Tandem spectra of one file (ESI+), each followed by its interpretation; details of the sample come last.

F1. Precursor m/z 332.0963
    (69.0340, 4) = C4H5O+
    (73.0287, 5) = C3H5O2+
    (84.0810, 5) = C5H10N+
    (85.0287, 13) = C4H5O2+
    (97.0285, 5) = C5H5O2+
    (104.1071, 5) = C5H14NO+
    (105.0336, 6) = C7H5O+
    (118.0865, 4) = C5H12NO2+
    (127.0391, 5) = C6H7O3+
    (143.0318, 9) = C4H8NaO4+
    (149.0600, 63) = C9H9O2+
    (150.0640, 6)
    (175.0454, 41)
    (176.0320, 7)
    (176.0471, 6)
    (177.0424, 6)
    (205.0559, 9)
    (210.0741, 5) = C8H13NNaO4+
    (211.0577, 8) = C8H12NaO5+
    (212.9254, 5)
    (213.0012, 5) = C6H6NaO7+
    (226.0690, 13) = C8H13NNaO5+
    (228.0854, 7) = C8H15NNaO5+
    (234.0734, 4)
    (236.0527, 6)
    (241.0353, 7) = C10H9O7+ (loss of CH10NNaO2)
    (244.0788, 5) = C8H15NNaO6+ (loss of C3H4O3)
    (252.0833, 6) = C10H15NNaO5+ (loss of CH4O4)
    (272.0743, 15) = C9H15NNaO7+ (loss of C2H4O2)
    (296.0737, 13)
    (314.0844, 100) = C11H17NNaO8+ (loss of H2O)
    (315.0877, 14)
    (332.0954, 94) = C11H19NNaO9+ (precursor)
Which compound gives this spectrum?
Ion C11H19NNaO9+, likely [M+Na]+ of C11H19NO9; structure open. Retention 18 s.
Structure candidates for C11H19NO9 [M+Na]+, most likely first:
N-acetylneuraminate, CC(=O)NC1C(O)CC(O)(C(=O)O)OC1C(O)C(O)CO 0.28
Aceneuramic acid, CC(=O)NC(C(O)CC(=O)C(=O)O)C(O)C(O)C(O)CO 0.10
CC(=O)N(O)C1C(O)CC(O)(C(=O)O)OC1CC(O)CO 0.08
CC(=O)NC1CC(O)(C(=O)O)OC(C(O)C(O)CO)C1O 0.07
CC(=O)NC(O)(CC(=O)C(=O)O)CC(O)C(O)C(O)CO 0.06
something else 0.41

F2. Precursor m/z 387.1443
    (59.0496, 21) = C3H7O+
    (71.0495, 26) = C4H7O+
    (81.0700, 20) = C6H9+
    (83.0493, 20) = C5H7O+
    (89.0599, 100) = C4H9O2+
    (93.0700, 22) = C7H9+
    (95.0492, 23) = C6H7O+
    (95.0855, 22) = C7H11+
    (97.0650, 25) = C6H9O+
    (99.0442, 68) = C5H7O2+
    (107.0856, 41) = C8H11+
    (109.0649, 28) = C7H9O+
    (111.0805, 28) = C7H11O+
    (119.0857, 20) = C9H11+
    (123.0805, 36) = C8H11O+
    (125.0598, 21) = C7H9O2+
    (125.0963, 41) = C8H13O+
    (127.0754, 20) = C7H11O2+
    (133.0860, 61) = C6H13O3+
    (135.0804, 22) = C9H11O+
    (137.0962, 22) = C9H13O+
    (143.1069, 22) = C8H15O2+
    (149.0599, 60) = C9H9O2+
    (149.0965, 23) = C10H13O+
    (153.0910, 20) = C9H13O2+
    (155.1071, 20) = C9H15O2+
    (165.0913, 29) = C10H13O2+
    (167.0706, 41) = C9H11O3+
    (167.1071, 22) = C10H15O2+
    (183.1016, 32) = C10H15O3+
    (191.0704, 24) = C11H11O3+
    (195.0651, 22) = C10H11O4+
    (305.0804, 38) = C19H13O4+ (loss of C2H10O3)
    (319.0954, 28) = C20H15O4+ (loss of CH8O3)
    (337.1071, 56) = C20H17O5+ (loss of CH6O2)
    (351.1224, 23) = C21H19O5+ (loss of 2 H2O)
Identity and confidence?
Best ion formula, uncertain: C21H23O7+. Retention 163 s.

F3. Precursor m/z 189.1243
    (81.0700, 4) = C6H9+
    (86.0966, 100) = C5H12N+
    (87.0998, 5)
    (113.9637, 9)
    (116.9638, 5)
    (125.0600, 4) = C7H9O2+ (loss of CH8N2O)
    (125.0962, 4)
    (131.9741, 4)
    (132.1021, 77) = C6H14NO2+ (loss of C2H3NO)
    (133.1055, 5)
    (142.0858, 5) = C7H12NO2+ (loss of CH5NO)
    (142.1224, 10)
    (143.1180, 52) = C7H15N2O+ (loss of CH2O2)
    (146.9740, 4)
    (153.0905, 5)
    (164.9847, 29)
    (189.1243, 6) = C8H17N2O3+ (precursor)
Which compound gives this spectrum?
Ion C8H17N2O3+, likely [M+H]+ of C8H16N2O3; structure open. Likely class: Carboxylic acids and derivatives. Retention 42 s.

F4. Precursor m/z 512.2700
    (71.0495, 6) = C4H7O+
    (81.0701, 6) = C6H9+
    (85.0286, 27) = C4H5O2+
    (93.0700, 7) = C7H9+
    (97.0285, 7) = C5H5O2+
    (107.0857, 5) = C8H11+
    (127.0390, 11) = C6H7O3+
    (135.1169, 17) = C10H15+
    (145.0497, 21) = C6H9O4+
    (153.1275, 100) = C10H17O+
    (154.1309, 10)
    (163.0603, 5) = C6H11O5+
    (181.0497, 10) = C9H9O4+
    (296.1357, 4) = C11H22NO8+
What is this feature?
Ion C22H42NO12+, likely [M+NH4]+ of C22H38O12; structure open. Retention 123 s.

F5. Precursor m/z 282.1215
    (85.0286, 4) = C4H5O2+
    (86.0967, 6) = C5H12N+
    (87.0443, 9) = C4H7O2+
    (89.0599, 48) = C4H9O2+
    (97.0288, 5) = C5H5O2+
    (112.0508, 5) = C4H6N3O+
    (132.1022, 6)
    (133.0861, 23) = C6H13O3+
    (150.0777, 100) = C6H8N5+
    (151.0822, 6)
    (163.0281, 12)
    (164.9851, 7)
    (191.0229, 28)
    (246.0785, 8)
    (264.0883, 6)
    (282.1185, 4) = C11H16N5O4+ (precursor)
What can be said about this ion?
The ion is C11H16N5O4+. Likely class: Purine nucleosides. Retention 22 s.

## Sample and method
Organism: Homo sapiens
Instrument: Q Exactive
Study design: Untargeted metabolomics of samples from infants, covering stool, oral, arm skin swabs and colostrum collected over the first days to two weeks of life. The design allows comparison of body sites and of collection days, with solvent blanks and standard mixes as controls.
Extract: ethanol-water (9:1)
Material: feces
Method: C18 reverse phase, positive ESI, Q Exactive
Time: day 4
